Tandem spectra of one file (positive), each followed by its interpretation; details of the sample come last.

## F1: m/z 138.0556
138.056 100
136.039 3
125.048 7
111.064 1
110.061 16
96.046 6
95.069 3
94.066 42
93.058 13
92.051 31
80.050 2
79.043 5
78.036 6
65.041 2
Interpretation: The ion is C7H8NO2+. Class: Pyridines and derivatives. Estimated probability 1.00. RT = 0.2 min.
Annotated peaks: 138.056 precursor; 125.048 C6H7NO2+•; 110.061 C6H8NO+; 96.046 C5H6NO+; 94.066 C6H8N+; 93.058 C6H7N+•; 92.051 C6H6N+; 79.043 C5H5N+•

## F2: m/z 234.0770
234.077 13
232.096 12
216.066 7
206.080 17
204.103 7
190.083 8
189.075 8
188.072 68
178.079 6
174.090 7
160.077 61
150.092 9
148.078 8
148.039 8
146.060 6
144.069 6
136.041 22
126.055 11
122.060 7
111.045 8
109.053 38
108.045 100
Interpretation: The ion is C12H12NO4+. Estimated probability 0.99. RT = 0.3 min.
Annotated peaks: 234.077 precursor; 216.066 C12H10NO3+; 188.072 C11H10NO2+; 160.077 C10H10NO+; 150.092 C9H12NO+; 146.060 C9H8NO+; 136.041 C7H6NO2+; 126.055 C6H8NO2+; 122.060 C7H8NO+; 111.045 C6H7O2+; 109.053 C6H7NO+•; 108.045 C6H6NO+

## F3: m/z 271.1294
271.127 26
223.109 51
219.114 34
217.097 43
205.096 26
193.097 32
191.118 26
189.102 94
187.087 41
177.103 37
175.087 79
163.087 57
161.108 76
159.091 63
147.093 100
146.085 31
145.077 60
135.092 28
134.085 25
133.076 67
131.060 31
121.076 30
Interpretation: Likely formula C12H18N2O5 ([M+H]+, ion C12H19N2O5+). Estimated probability 0.93. RT = 0.4 min.
Annotated peaks: 271.127 precursor; 223.109 C11H15N2O3+; 191.118 C11H15N2O+; 189.102 C11H13N2O+; 187.087 C11H11N2O+; 177.103 C10H13N2O+; 175.087 C10H11N2O+; 163.087 C9H11N2O+; 161.108 C10H13N2+; 147.093 C9H11N2+; 146.085 C9H10N2+•; 145.077 C9H9N2+; 135.092 C8H11N2+; 134.085 C8H10N2+•; 133.076 C8H9N2+; 121.076 C7H9N2+
Chance of each structure: 0.43 OCC(O)C=Cc1cnc(CC(O)C(O)CO)cn1 as [M+H]+; 0.06 4-[6-(2,3,4-trihydroxybutyl)pyrazin-2-yl]butane-1,2,3-triol, OCC(O)C(O)Cc1cncc(CC(O)C(O)CO)n1 as [M+H-H2O]+; 0.51 something else

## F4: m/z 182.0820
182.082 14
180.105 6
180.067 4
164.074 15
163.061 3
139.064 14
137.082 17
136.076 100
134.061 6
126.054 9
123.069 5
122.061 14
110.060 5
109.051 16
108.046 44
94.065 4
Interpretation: Likely formula C9H11NO3 ([M+H]+, ion C9H12NO3+). Estimated probability 0.93. RT = 0.4 min.
Annotated peaks: 182.082 precursor; 139.064 C7H9NO2+•; 136.076 C8H10NO+; 134.061 C8H8NO+; 122.061 C7H8NO+; 110.060 C6H8NO+; 108.046 C6H6NO+

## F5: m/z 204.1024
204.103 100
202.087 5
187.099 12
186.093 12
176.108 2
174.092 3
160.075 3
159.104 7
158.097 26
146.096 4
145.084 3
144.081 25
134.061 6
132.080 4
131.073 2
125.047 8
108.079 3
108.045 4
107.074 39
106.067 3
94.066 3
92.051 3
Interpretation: The ion is C12H14NO2+. Estimated probability 0.99. RT = 0.4 min.
Annotated peaks: 204.103 precursor; 187.099 C12H13NO+•; 186.093 C12H12NO+; 176.108 C11H14NO+; 174.092 C11H12NO+; 158.097 C11H12N+; 144.081 C10H10N+; 134.061 C8H8NO+; 125.047 C6H7NO2+•; 108.045 C6H6NO+; 107.074 C7H9N+•; 94.066 C6H8N+; 92.051 C6H6N+
Chance of each structure for C12H13NO2 [M+H]+: 0.11 Cc1ccc(Cc2ccc(CO)o2)cn1 (in silico); 0.89 something else

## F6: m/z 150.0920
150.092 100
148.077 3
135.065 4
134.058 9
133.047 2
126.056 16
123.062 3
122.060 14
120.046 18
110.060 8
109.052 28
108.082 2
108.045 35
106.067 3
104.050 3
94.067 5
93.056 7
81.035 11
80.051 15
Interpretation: The ion is C9H12NO+. Estimated probability 0.99. RT = 0.4 min.
Annotated peaks: 150.092 precursor; 122.060 C7H8NO+; 120.046 C7H6NO+; 109.052 C6H7NO+•; 108.082 C7H10N+; 108.045 C6H6NO+; 106.067 C7H8N+; 104.050 C7H6N+; 81.035 C5H5O+; 80.051 C5H6N+

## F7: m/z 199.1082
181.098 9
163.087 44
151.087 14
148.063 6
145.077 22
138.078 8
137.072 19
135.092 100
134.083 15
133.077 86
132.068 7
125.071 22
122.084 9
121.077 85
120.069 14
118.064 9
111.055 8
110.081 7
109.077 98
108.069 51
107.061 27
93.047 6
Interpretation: Likely formula C9H14N2O3 ([M+H]+, ion C9H15N2O3+). Estimated probability 1.00. RT = 0.5 min.
Annotated peaks: 181.098 C9H13N2O2+; 163.087 C9H11N2O+; 151.087 C8H11N2O+; 145.077 C9H9N2+; 137.072 C7H9N2O+; 135.092 C8H11N2+; 133.077 C8H9N2+; 125.071 C6H9N2O+; 121.077 C7H9N2+; 120.069 C7H8N2+•; 111.055 C5H7N2O+; 109.077 C6H9N2+; 108.069 C6H8N2+•; 107.061 C6H7N2+
Chance of each structure for C9H14N2O3 [M+H]+: 0.36 2-Methyl-3-(2',3',4'-trihydroxybutyl)pyrazine, Cc1nccnc1CC(O)C(O)CO; 0.17 4-(6-methylpyrazin-2-yl)butane-1,2,3-triol, Cc1cncc(CC(O)C(O)CO)n1; 0.47 something else

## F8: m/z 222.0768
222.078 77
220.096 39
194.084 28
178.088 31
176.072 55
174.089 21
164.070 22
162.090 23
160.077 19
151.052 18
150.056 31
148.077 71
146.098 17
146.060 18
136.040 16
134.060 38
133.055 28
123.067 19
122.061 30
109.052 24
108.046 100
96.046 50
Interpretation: The ion is C11H12NO4+. Estimated probability 0.98. RT = 0.5 min.
Annotated peaks: 222.078 precursor; 178.088 C10H12NO2+; 176.072 C10H10NO2+; 160.077 C10H10NO+; 150.056 C8H8NO2+; 148.077 C9H10NO+; 146.060 C9H8NO+; 136.040 C7H6NO2+; 134.060 C8H8NO+; 122.061 C7H8NO+; 109.052 C6H7NO+•; 108.046 C6H6NO+
Chance of each structure for C11H11NO4 [M+H]+: 0.21 COc1ccc2c(c1)OC(C)=C(O)N2C=O; 0.79 something else

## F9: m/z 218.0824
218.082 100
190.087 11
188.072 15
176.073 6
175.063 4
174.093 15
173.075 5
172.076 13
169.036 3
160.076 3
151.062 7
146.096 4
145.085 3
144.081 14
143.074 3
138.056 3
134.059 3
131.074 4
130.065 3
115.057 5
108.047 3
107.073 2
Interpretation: The ion is C12H12NO3+. Estimated probability 0.99. RT = 0.5 min.
Annotated peaks: 218.082 precursor; 190.087 C11H12NO2+; 188.072 C11H10NO2+; 174.093 C11H12NO+; 172.076 C11H10NO+; 160.076 C10H10NO+; 146.096 C10H12N+; 144.081 C10H10N+; 143.074 C10H9N+•; 138.056 C7H8NO2+; 131.074 C9H9N+•; 130.065 C9H8N+; 107.073 C7H9N+•

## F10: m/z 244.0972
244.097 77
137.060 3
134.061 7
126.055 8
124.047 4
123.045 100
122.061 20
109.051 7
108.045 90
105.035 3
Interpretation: Likely formula C14H13NO3 ([M+H]+, ion C14H14NO3+). Estimated probability 0.82. RT = 0.6 min.
Annotated peaks: 244.097 precursor; 134.061 C8H8NO+; 126.055 C6H8NO2+; 123.045 C7H7O2+; 122.061 C7H8NO+; 108.045 C6H6NO+

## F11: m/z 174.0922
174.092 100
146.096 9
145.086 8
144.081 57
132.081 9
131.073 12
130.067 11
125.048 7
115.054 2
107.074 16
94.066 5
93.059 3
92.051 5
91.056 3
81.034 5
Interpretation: The ion is C11H12NO+. Estimated probability 0.99. RT = 0.6 min.
Annotated peaks: 174.092 precursor; 144.081 C10H10N+; 132.081 C9H10N+; 131.073 C9H9N+•; 130.067 C9H8N+; 107.074 C7H9N+•; 94.066 C6H8N+; 92.051 C6H6N+; 81.034 C5H5O+

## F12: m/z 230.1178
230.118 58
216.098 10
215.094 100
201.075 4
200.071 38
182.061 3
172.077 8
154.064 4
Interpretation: Likely formula C14H15NO2 ([M+H]+, ion C14H16NO2+). Estimated probability 0.98. RT = 0.7 min.
Annotated peaks: 230.118 precursor; 215.094 C13H13NO2+•; 200.071 C12H10NO2+; 172.077 C11H10NO+

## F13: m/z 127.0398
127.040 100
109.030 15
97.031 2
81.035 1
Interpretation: The ion is C6H7O3+. Estimated probability 0.92. RT = 0.7 min.
Annotated peaks: 127.040 precursor; 109.030 C6H5O2+

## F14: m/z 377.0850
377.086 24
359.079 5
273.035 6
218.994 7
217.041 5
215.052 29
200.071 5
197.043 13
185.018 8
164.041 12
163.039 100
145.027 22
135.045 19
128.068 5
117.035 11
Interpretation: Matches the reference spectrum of Chlorogenic Acid. Formula C16H18O9, ion [M+Na]+, structure O=C(C=Cc1ccc(O)c(O)c1)OC1CC(O)(C(=O)O)CC(O)C1O. Alternative with the same formula: Cryptochlorogenic acid (O=C(C=Cc1ccc(O)c(O)c1)OC1C(O)CC(O)(C(=O)O)CC1O). Class: Organic oxygen compounds > Organooxygen compounds. RT = 0.8 min.
Annotated peaks: 377.086 precursor; 197.043 C7H10NaO5+; 145.027 C7H6NaO2+; 135.045 C8H7O2+; 117.035 C8H5O+

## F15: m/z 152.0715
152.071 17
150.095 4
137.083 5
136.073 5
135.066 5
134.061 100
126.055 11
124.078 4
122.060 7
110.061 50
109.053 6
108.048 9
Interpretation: Likely formula C8H9NO2 ([M+H]+, ion C8H10NO2+). Estimated probability 0.98. RT = 0.9 min.
Annotated peaks: 152.071 precursor; 134.061 C8H8NO+; 122.060 C7H8NO+; 110.061 C6H8NO+

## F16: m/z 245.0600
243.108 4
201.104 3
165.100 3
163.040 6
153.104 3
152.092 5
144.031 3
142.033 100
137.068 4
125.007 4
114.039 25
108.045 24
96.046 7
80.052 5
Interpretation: Likely formula C9H12N2O4S ([M+H]+, ion C9H13N2O4S+). Class: Carboxylic acids and derivatives. Estimated probability 0.97. RT = 0.9 min.
Annotated peaks: 142.033 C6H8NOS+; 108.045 C6H6NO+; 96.046 C5H6NO+
Chance of each structure for C9H12N2O4S [M+H]+: 0.10 O=C(O)CNC(=O)C1CSC2CCC(=O)N21 (in silico); 0.05 O=C(O)CNC(=O)C12CCC(=O)N1CCS2 (in silico); 0.85 something else

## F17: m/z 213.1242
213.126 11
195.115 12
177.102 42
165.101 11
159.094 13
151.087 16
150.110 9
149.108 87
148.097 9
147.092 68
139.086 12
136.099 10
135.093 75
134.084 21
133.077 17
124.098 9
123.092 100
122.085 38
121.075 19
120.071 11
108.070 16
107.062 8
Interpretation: Likely formula C10H16N2O3 ([M+H]+, ion C10H17N2O3+). Class: Diazines. Estimated probability 0.99. RT = 0.9 min.
Annotated peaks: 213.126 precursor; 195.115 C10H15N2O2+; 159.094 C10H11N2+; 151.087 C8H11N2O+; 149.108 C9H13N2+; 147.092 C9H11N2+; 135.093 C8H11N2+; 134.084 C8H10N2+•; 133.077 C8H9N2+; 123.092 C7H11N2+; 122.085 C7H10N2+•; 107.062 C6H7N2+
Chance of each structure for C10H16N2O3 [M+H]+: 0.13 4-(5,6-dimethylpyrazin-2-yl)butane-1,2,3-triol, Cc1ncc(CC(O)C(O)CO)nc1C; 0.06 Cc1cnc(C)c(CC(O)C(O)CO)n1 (in silico); 0.03 Cc1cnc(CC(O)C(O)CO)c(C)n1 (in silico); 0.78 something else

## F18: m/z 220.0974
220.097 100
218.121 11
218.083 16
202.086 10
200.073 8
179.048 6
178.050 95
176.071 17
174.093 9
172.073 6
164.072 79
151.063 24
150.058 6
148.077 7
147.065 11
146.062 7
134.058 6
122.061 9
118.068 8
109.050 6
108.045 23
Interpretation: The ion is C12H14NO3+. Estimated probability 1.00. RT = 0.9 min.
Annotated peaks: 220.097 precursor; 178.050 C9H8NO3+; 176.071 C10H10NO2+; 174.093 C11H12NO+; 164.072 C9H10NO2+; 151.063 C8H9NO2+•; 148.077 C9H10NO+; 122.061 C7H8NO+; 108.045 C6H6NO+

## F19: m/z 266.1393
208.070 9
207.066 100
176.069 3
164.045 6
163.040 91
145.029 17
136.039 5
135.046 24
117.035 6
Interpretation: Formula C14H20NO4, ion [M]+. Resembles Caffeoylcholine (C[N+](C)(C)CCOC(=O)C=Cc1ccc(O)c(O)c1) but not peak for peak; possibly an isomer. RT = 1.0 min.
Annotated peaks: 207.066 C11H11O4+; 145.029 C9H5O2+; 135.046 C8H7O2+; 117.035 C8H5O+

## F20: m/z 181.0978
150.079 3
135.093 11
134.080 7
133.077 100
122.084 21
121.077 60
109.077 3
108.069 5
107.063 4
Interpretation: The ion is C9H13N2O2+. Estimated probability 1.00. RT = 1.0 min.
Annotated peaks: 135.093 C8H11N2+; 133.077 C8H9N2+; 122.084 C7H10N2+•; 121.077 C7H9N2+

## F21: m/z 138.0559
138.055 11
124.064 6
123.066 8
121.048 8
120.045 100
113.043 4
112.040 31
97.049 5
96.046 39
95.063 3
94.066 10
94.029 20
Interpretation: The ion is C7H8NO2+. Estimated probability 1.00. RT = 1.2 min.
Annotated peaks: 138.055 precursor; 120.045 C7H6NO+; 112.040 C5H6NO2+; 96.046 C5H6NO+; 94.066 C6H8N+; 94.029 C5H4NO+

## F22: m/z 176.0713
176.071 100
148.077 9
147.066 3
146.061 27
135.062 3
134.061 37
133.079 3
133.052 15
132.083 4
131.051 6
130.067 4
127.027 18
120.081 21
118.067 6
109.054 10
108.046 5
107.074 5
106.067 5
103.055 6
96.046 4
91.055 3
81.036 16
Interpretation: The ion is C10H10NO2+. Estimated probability 0.99. RT = 1.3 min.
Annotated peaks: 176.071 precursor; 148.077 C9H10NO+; 146.061 C9H8NO+; 134.061 C8H8NO+; 133.052 C8H7NO+•; 120.081 C8H10N+; 118.067 C8H8N+; 109.054 C6H7NO+•; 108.046 C6H6NO+; 107.074 C7H9N+•; 106.067 C7H8N+; 103.055 C8H7+; 96.046 C5H6NO+; 91.055 C7H7+

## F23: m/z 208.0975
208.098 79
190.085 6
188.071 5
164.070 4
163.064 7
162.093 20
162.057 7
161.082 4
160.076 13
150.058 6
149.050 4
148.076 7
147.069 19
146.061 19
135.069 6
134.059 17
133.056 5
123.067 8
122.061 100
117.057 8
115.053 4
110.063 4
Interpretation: Likely formula C11H13NO3 ([M+H]+, ion C11H14NO3+). Estimated probability 0.81. RT = 1.4 min.
Annotated peaks: 208.098 precursor; 162.093 C10H12NO+; 162.057 C9H8NO2+; 160.076 C10H10NO+; 148.076 C9H10NO+; 147.069 C9H9NO+•; 146.061 C9H8NO+; 122.061 C7H8NO+

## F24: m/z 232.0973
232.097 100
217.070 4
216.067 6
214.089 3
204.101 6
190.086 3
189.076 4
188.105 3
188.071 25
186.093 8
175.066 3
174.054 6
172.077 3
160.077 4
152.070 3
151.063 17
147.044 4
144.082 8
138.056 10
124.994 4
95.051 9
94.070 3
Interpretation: The ion is C13H14NO3+. Estimated probability 0.99. RT = 1.4 min.
Annotated peaks: 232.097 precursor; 216.067 C12H10NO3+; 214.089 C13H12NO2+; 188.071 C11H10NO2+; 186.093 C12H12NO+; 172.077 C11H10NO+; 160.077 C10H10NO+; 151.063 C8H9NO2+•; 147.044 C9H7O2+; 144.082 C10H10N+; 138.056 C7H8NO2+; 95.051 C6H7O+

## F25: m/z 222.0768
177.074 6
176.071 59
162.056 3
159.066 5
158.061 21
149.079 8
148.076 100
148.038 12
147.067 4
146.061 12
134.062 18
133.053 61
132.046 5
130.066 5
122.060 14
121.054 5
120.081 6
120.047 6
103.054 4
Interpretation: The ion is C11H12NO4+. Estimated probability 1.00. RT = 1.9 min.
Annotated peaks: 176.071 C10H10NO2+; 158.061 C10H8NO+; 148.076 C9H10NO+; 146.061 C9H8NO+; 134.062 C8H8NO+; 133.053 C8H7NO+•; 130.066 C9H8N+; 122.060 C7H8NO+; 120.081 C8H10N+

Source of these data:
Source given for the study: food metagenome
Acquired on: maXis
Study design: Food and beverage samples (tea, coffee, tomato, meat, milk and yogurt) were profiled by untargeted LC-MS/MS as part of a FoodOmics class project. The design is mainly a survey of food types, with some time-course tomato samples.
Method: C18 reversed-phase UHPLC, maXis Impact, positive mode
Extract: ethanol
Material: coffee
Project: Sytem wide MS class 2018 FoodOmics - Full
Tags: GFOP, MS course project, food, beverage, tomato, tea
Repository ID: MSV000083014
